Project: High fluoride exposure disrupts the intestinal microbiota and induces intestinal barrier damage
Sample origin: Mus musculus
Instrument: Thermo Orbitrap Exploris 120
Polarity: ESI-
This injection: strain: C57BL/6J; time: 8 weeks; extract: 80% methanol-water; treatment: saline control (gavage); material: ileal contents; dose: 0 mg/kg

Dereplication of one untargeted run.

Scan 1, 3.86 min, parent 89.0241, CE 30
strong (>30%): 89.024 [precursor]
medium (5-30%): 43.019 [C2H3O- loss of CH2O2]
weak (<5%): 41.003 [C2HO- loss of CH4O2] 59.014 [C2H3O2- loss of CH2O] 71.014 [C3H3O2- loss of H2O] 87.009
ID: Ion formula C3H5O3-; adduct and structure open.

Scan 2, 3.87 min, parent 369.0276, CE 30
strong (>30%): 167.035 [C8H7O4-] 289.071 [C15H13O6- loss of SO3] 369.027 [precursor]
medium (5-30%): 79.957 245.035 271.061 [C15H11O5- loss of H2O4S]
weak (<5%): 80.965 [HO3S-] 96.960 125.873 161.024 [C9H5O3-] 165.019 179.034 [C9H7O4- loss of C6H6O5S] 201.994 225.112 287.056 289.104 351.018 [C15H11O8S- loss of H2O]
ID: Ion C15H13O9S-, likely [M-H]- of C15H14O9S; structure open.

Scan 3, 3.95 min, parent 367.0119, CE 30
strong (>30%): 287.055 [C15H11O6- loss of SO3] 367.012 [precursor]
medium (5-30%): 135.009 151.040 [C8H7O3-]
weak (<5%): 230.997 269.046 285.040 288.059
ID: Ion C15H11O9S-, likely [M-H]- of C15H12O9S; structure open.

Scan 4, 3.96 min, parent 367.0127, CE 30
strong (>30%): 287.055 [C15H11O6- loss of SO3] 367.012 [precursor]
medium (5-30%): 135.008 151.040 [C8H7O3-]
weak (<5%): 230.996 269.044 285.039 285.111 287.122
ID: Ion C15H11O9S-, likely [M-H]- of C15H12O9S; structure open.

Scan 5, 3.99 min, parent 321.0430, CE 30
strong (>30%): 241.086 [C15H13O3- loss of SO3] 321.043 [precursor]
medium (5-30%): 79.957 121.029 [C7H5O2-]
weak (<5%): 80.965 [HO3S-] 119.050 135.045 200.985
ID: Ion formula C15H13O6S-; adduct and structure open.

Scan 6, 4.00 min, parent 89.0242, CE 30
strong (>30%): 89.024 [precursor]
medium (5-30%): 43.019 [C2H3O- loss of CH2O2]
weak (<5%): 41.003 [C2HO- loss of CH4O2] 59.014 [C2H3O2- loss of CH2O] 71.013 [C3H3O2- loss of H2O]
ID: Ion formula C3H5O3-; adduct and structure open.

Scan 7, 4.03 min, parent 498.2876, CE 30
strong (>30%): 498.289 [precursor]
medium (5-30%): 404.279 [C24H38NO4- loss of C2H6O2S]
weak (<5%): 63.962 64.970 [HO2S-] 406.295 [C24H40NO4- loss of C2H4O2S]
ID: Ion C26H44NO6S-, likely [M-H]- of C26H45NO6S; structure open. Likely class: Steroids and steroid derivatives.
Candidates for C26H45NO6S [M-H]-, with the chance of each: CC(CCC(=O)NCCS(=O)O)C1CCC2C3C(O)CC4CC(O)CCC4(C)C3CC(O)C12C (0.11); CCS(=O)(=O)NC1CC2CC(O)CCC2(C)C2CC(O)C3(C)C(C(C)CCC(=O)O)CCC3C12 (in silico) (0.04); none of these (0.85)

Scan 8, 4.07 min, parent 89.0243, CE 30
strong (>30%): 89.024 [precursor]
medium (5-30%): 43.019 [C2H3O- loss of CH2O2]
weak (<5%): 41.003 [C2HO- loss of CH4O2] 59.014 [C2H3O2- loss of CH2O] 71.014 [C3H3O2- loss of H2O] 87.008
ID: Ion formula C3H5O3-; adduct and structure open.

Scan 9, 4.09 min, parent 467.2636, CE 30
strong (>30%): 421.258 [C24H37O6- loss of CH2O2]
weak (<5%): 422.263
ID: Ion formula C25H39O8-; adduct and structure open. Likely class: Steroids and steroid derivatives.

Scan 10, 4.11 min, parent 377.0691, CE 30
strong (>30%): 297.112 [C18H17O4- loss of SO3] 377.068 [precursor]
ID: Ion C18H17O7S-, likely [M-H]- of C18H18O7S; structure open.

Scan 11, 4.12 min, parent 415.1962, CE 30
strong (>30%): 75.009 [C2H3O3-] 85.029 [C4H5O2-] 113.024 [C5H5O3-] 124.007 239.165 [C14H23O3- loss of C6H8O6] 240.168
medium (5-30%): 59.014 [C2H3O2-] 71.014 [C3H3O2-] 72.993 [C2HO3-] 87.009 [C3H3O3-] 89.024 [C3H5O3-] 103.003 [C3H3O4-] 114.027 116.011 157.014 [C6H5O5-] 175.025 [C6H7O6-] 193.036 [C6H9O7-] 415.194 [precursor]
ID: Ion C20H31O9-, likely [M-H]- of C20H32O9; structure open.

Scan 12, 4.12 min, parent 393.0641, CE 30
strong (>30%): 313.107 [C18H17O5- loss of SO3] 393.063 [precursor]
weak (<5%): 79.957 80.965
ID: Ion C18H17O8S-, likely [M-H]- of C18H18O8S; structure open.

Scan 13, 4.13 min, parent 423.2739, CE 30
strong (>30%): 423.274 [precursor]
medium (5-30%): 59.014 [C2H3O2-] 343.118 361.237 [C22H33O4- loss of C2H6O2]
weak (<5%): 80.965 243.033 327.232 344.120 363.253 [C22H35O4- loss of C2H4O2] 405.262
ID: Ion formula C24H39O6-; adduct and structure open. Likely class: Steroids and steroid derivatives.

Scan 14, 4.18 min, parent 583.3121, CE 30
strong (>30%): 583.310 [precursor]
medium (5-30%): 113.024 [C5H5O3-]
weak (<5%): 75.009 [C2H3O3-] 85.029 [C4H5O2-] 133.014 [C4H5O5-] 165.055 [C9H9O3-] 175.024 [C6H7O6-] 193.035 [C6H9O7-] 195.066 [C10H11O4-] 297.118 357.134 407.279 [C24H39O5- loss of C6H8O6] 515.286 [C26H43O10- loss of C4H4O] 521.311 [C29H45O8- loss of CH2O3] 548.138 565.299 [C30H45O10- loss of H2O]
ID: Ion formula C30H47O11-; adduct and structure open. Likely class: Steroids and steroid derivatives.

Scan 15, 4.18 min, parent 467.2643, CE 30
strong (>30%): 421.258 [C24H37O6- loss of CH2O2]
medium (5-30%): 385.237 [C24H33O4- loss of CH6O4] 403.248 [C24H35O5- loss of CH2O2 + H2O]
weak (<5%): 80.965 422.261
ID: Ion formula C25H39O8-; adduct and structure open. Likely class: Steroids and steroid derivatives.

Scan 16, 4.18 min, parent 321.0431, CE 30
strong (>30%): 241.087 [C15H13O3- loss of SO3] 321.043 [precursor]
medium (5-30%): 74.025
weak (<5%): 79.957 80.965 [HO3S-] 121.029 [C7H5O2-] 242.090
ID: Ion C15H13O6S-, likely [M-H]- of C15H14O6S; structure open.
Candidates for C15H14O6S [M-H]-, with the chance of each: O=S(=O)(O)Oc1ccc(C2COc3cc(O)ccc3C2)cc1 (0.44); O=S(=O)(O)Oc1ccc2c(c1)OCC(c1ccc(O)cc1)C2 (in silico) (0.03); none of these (0.53)

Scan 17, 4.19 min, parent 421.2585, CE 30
strong (>30%): 403.248 [C24H35O5- loss of H2O] 421.258 [precursor]
medium (5-30%): 59.014 [C2H3O2-] 361.237 [C22H33O4- loss of C2H4O2] 385.237 [C24H33O4- loss of 2 H2O]
weak (<5%): 347.222 [C21H31O4- loss of C3H6O2] 404.251
ID: Ion formula C24H37O6-; adduct and structure open.

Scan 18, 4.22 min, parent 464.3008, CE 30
strong (>30%): 464.301 [precursor]
medium (5-30%): 74.025 [C2H4NO2-]
weak (<5%): 418.295 [C25H40NO4- loss of CH2O2]
ID: Ion formula C26H42NO6-; adduct and structure open. Likely class: Steroids and steroid derivatives.

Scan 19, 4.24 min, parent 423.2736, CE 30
strong (>30%): 423.274 [precursor]
medium (5-30%): 59.014 [C2H3O2-] 363.253 [C22H35O4- loss of C2H4O2]
weak (<5%): 327.232 [C22H31O2- loss of C2H8O4] 364.256
ID: Ion formula C24H39O6-; adduct and structure open. Likely class: Steroids and steroid derivatives. Possibly formed in the source.

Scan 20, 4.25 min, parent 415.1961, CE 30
strong (>30%): 239.165 [C14H23O3- loss of C6H8O6] 415.195 [precursor]
medium (5-30%): 59.014 [C2H3O2-] 71.014 [C3H3O2-] 75.009 [C2H3O3-] 85.029 [C4H5O2-] 113.024 [C5H5O3-] 157.014 [C6H5O5-] 175.024 [C6H7O6-] 353.195 [C19H29O6- loss of CH2O3] 397.187 [C20H29O8- loss of H2O]
weak (<5%): 80.965 87.009 [C3H3O3-] 99.009 [C4H3O3-] 103.003 [C3H3O4-] 124.007 129.019 [C5H5O4-] 193.035 [C6H9O7-]
ID: Ion formula C20H31O9-; adduct and structure open.

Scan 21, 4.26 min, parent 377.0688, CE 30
strong (>30%): 297.112 [C18H17O4- loss of SO3] 377.069 [precursor]
ID: Ion C18H17O7S-, likely [M-H]- of C18H18O7S; structure open.

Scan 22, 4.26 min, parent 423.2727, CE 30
strong (>30%): 423.274 [precursor]
medium (5-30%): 59.014 [C2H3O2-] 363.253 [C22H35O4- loss of C2H4O2]
weak (<5%): 80.965 327.233 [C22H31O2- loss of C2H8O4] 377.269 [C23H37O4- loss of CH2O2] 405.264
ID: Ion formula C24H39O6-; adduct and structure open. Likely class: Steroids and steroid derivatives.

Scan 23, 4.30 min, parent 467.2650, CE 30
strong (>30%): 421.258 [C24H37O6- loss of CH2O2]
weak (<5%): 59.014 113.024 [C5H5O3-] 291.159 [C17H23O4- loss of C8H16O4] 385.238 422.260
ID: Ion formula C25H39O8-; adduct and structure open. Likely class: Steroids and steroid derivatives.

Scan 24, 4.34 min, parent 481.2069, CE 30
strong (>30%): 113.024 [C5H5O3-] 175.025 [C6H7O6-] 305.174 [C18H25O4- loss of C6H8O6] 306.178
medium (5-30%): 59.014 [C2H3O2-] 71.014 [C3H3O2-] 75.009 [C2H3O3-] 85.029 [C4H5O2-] 95.014 [C5H3O2-] 99.009 [C4H3O3-] 103.003 [C3H3O4-] 114.028 117.019 [C4H5O4-] 129.019 [C5H5O4-] 176.028 420.210 464.200 481.206 [precursor]
ID: Ion formula C24H33O10-; adduct and structure open.

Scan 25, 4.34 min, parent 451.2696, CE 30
strong (>30%): 405.263 [C24H37O5- loss of CH2O2]
medium (5-30%): 406.267
ID: Ion formula C25H39O7-; adduct and structure open. Likely class: Steroids and steroid derivatives.

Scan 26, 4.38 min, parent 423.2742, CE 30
strong (>30%): 423.273 [precursor]
weak (<5%): 59.014 [C2H3O2-] 363.253 [C22H35O4- loss of C2H4O2] 405.262 421.258
ID: Ion formula C24H39O6-; adduct and structure open. Likely class: Steroids and steroid derivatives.

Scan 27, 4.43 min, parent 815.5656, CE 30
strong (>30%): 407.278 [C24H39O5-]
medium (5-30%): 408.282
ID: Ion formula C48H79O10-; adduct and structure open. Likely class: Steroids and steroid derivatives.

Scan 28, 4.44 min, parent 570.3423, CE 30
strong (>30%): 180.066 [C9H10NO3-] 570.343 [precursor]
medium (5-30%): 181.070 527.361
weak (<5%): 80.965 96.960 107.050 163.039 [C9H7O3-] 419.298 464.302 [C26H42NO6- loss of C7H6O] 465.305 487.237 525.200 526.351 533.150 534.143 535.145 536.146
ID: [M-H]- of C33H49NO7: Tyr-CA, CC(CCC(=O)NC(Cc1ccc(O)cc1)C(=O)O)C1CCC2C3C(O)CC4CC(O)CCC4(C)C3CC(O)C12C, or an isomer much like it. Likely class: Steroids and steroid derivatives.
Candidates for C33H49NO7 [M-H]-, with the chance of each: Tyr-CA, CC(CCC(=O)NC(Cc1ccc(O)cc1)C(=O)O)C1CCC2C3C(O)CC4CC(O)CCC4(C)C3CC(O)C12C (0.16); Tyr-aMCA, CC(CCC(=O)NC(Cc1ccc(O)cc1)C(=O)O)C1CCC2C3C(O)C(O)C4CC(O)CCC4(C)C3CCC12C (in silico) (0.04); none of these (0.80)

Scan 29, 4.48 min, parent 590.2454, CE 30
strong (>30%): 590.245 [precursor]
medium (5-30%): 432.311 [C26H42NO4- loss of CH2O5S2] 464.283 [C26H42NO4S- loss of CH2O5S] 510.291
weak (<5%): 80.965 [HO3S-] 112.937 [HO3S2-] 113.024 [C5H5O3-] 182.889 458.288 476.300 [C27H42NO6- loss of H2O3S2] 490.260 508.280 526.284 [C27H44NO7S- loss of O2S] 544.158 545.149 562.174 563.163
ID: Ion formula C27H44NO9S2-; adduct and structure open. Likely class: Steroids and steroid derivatives.
